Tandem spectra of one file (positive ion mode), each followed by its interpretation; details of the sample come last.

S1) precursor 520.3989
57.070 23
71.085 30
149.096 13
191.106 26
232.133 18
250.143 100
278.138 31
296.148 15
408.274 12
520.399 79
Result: Fragment formulas: 278.138 C15H20NO4+, 250.143 C14H20NO3+, 71.085 C5H11+. Best ion formula, uncertain: C31H54NO5+. Confidence 0.53. Retention 9.7 min.

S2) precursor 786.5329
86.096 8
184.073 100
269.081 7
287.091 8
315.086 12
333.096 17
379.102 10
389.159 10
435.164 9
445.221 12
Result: Unknown. Retention 9.7 min.

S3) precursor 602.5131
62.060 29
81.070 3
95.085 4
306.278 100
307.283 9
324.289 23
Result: Fragments: 306.278 C20H36NO+, 62.060 C2H8NO+. Best ion formula, uncertain: C38H68NO4+. Confidence 0.85. Retention 9.6 min.

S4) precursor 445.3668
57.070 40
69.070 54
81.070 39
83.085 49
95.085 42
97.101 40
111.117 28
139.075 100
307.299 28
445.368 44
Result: Main product ions: 139.075 C8H11O2+, 95.085 C7H11+, 83.085 C6H11+, 69.070 C5H9+. Ion formula C29H49O3+; adduct and structure open. Confidence 0.98. Retention 9.7 min.

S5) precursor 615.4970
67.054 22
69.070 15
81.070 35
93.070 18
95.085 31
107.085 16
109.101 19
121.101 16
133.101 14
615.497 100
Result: Fragment formulas: 95.085 C7H11+, 81.070 C6H9+. Ion formula C39H67O5+; adduct and structure open. Confidence 0.99. Retention 9.8 min.

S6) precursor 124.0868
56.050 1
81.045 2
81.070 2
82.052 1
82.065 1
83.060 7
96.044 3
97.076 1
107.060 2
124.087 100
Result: Peaks explained: 107.060 C6H7N2+, 97.076 C5H9N2+, 83.060 C4H7N2+, 82.065 C5H8N+, 81.045 C4H5N2+, 56.050 C3H6N+. Ion formula C6H10N3+; adduct and structure open. Confidence 1.00. Retention 9.6 min.

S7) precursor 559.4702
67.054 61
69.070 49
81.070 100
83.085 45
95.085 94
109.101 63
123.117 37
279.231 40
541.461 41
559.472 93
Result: Main product ions: 109.101 C8H13+, 95.085 C7H11+, 81.070 C6H9+. Best ion formula, uncertain: C36H63O4+. Confidence 0.82. Retention 9.6 min.

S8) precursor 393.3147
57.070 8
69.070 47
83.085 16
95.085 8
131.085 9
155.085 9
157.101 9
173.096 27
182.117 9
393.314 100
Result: Assigned ions: 173.096 C12H13O+, 157.101 C12H13+, 155.085 C12H11+, 131.085 C10H11+, 83.085 C6H11+, 69.070 C5H9+. Ion formula C28H41O+; adduct and structure open. Confidence 1.00. Retention 9.6 min.
Candidates, with the chance of each: Ergosta-4,6,8(14),22-tetraen-3-one, CC(C)C(C)C=CC(C)C1CCC2=C3C=CC4=CC(=O)CCC4(C)C3CCC21C as [M+H]+: 7% | Ananstrep C, CC(C)C(C)C=CC(C)C1CCC2C3=C(CCC21C)C1(C)CCC(O)CC12OC2C3O as [M+H-2H2O]+: 3% | something else: 90%

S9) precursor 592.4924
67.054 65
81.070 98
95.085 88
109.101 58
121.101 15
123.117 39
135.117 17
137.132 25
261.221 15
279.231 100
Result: Fragments: 279.231 C18H31O2+, 123.117 C9H15+, 109.101 C8H13+, 95.085 C7H11+, 81.070 C6H9+, 67.054 C5H7+. Likely formula C36H62O5 ([M+NH4]+, ion C36H66NO5+). Confidence 0.89. Retention 9.8 min.

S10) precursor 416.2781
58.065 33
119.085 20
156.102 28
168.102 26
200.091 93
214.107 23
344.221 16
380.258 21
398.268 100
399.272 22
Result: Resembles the [M+H]+ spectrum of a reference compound (CCC(C)c1c(O)c(C(=O)C2C3C(C)CC(C)CC3C=CC2C2(C)OC2C)c(O)n1C, m/z 430.2952); the precursor differs by -CH2. Ion C25H38NO4+, neutral C25H37NO4. The link is tentative. Retention 9.6 min.

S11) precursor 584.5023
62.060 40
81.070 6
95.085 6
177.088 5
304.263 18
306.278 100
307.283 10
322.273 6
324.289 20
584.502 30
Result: Fragment formulas: 324.289 C20H38NO2+, 306.278 C20H36NO+, 304.263 C20H34NO+, 62.060 C2H8NO+. Likely formula C38H65NO3 ([M+H]+, ion C38H66NO3+). Confidence 0.71. Retention 9.6 min.
Candidates for C38H65NO3 [M+H]+, with the chance of each: CCC=CCC=CCC=CCCCCCCCC(=O)OCCNC(=O)CCCCCCCC=CCC=CCCCCC (in silico): 10% | CCC=CCC=CCC=CCCCCCCCC(=O)N(CCO)C(=O)CCCCCCCC=CCC=CCCCCC (in silico): 5% | something else: 85%

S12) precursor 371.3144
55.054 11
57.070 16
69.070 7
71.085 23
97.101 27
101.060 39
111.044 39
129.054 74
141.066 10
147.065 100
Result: Peaks explained: 147.065 C6H11O4+, 129.054 C6H9O3+, 111.044 C6H7O2+, 101.060 C5H9O2+, 71.085 C5H11+, 57.070 C4H9+. Formula C22H42O4, ion [M+H]+. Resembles Di(2-ethylhexyl) adipate (CCCCC(CC)COC(=O)CCCCC(=O)OCC(CC)CCCC) but not peak for peak; possibly an isomer. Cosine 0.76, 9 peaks. Retention 9.6 min.

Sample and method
Species: Alternaria
Instrument: Q Exactive
Sample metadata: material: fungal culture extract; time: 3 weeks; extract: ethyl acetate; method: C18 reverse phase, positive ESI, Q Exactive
Dataset: Chemical and Genetic Fungal Diversity
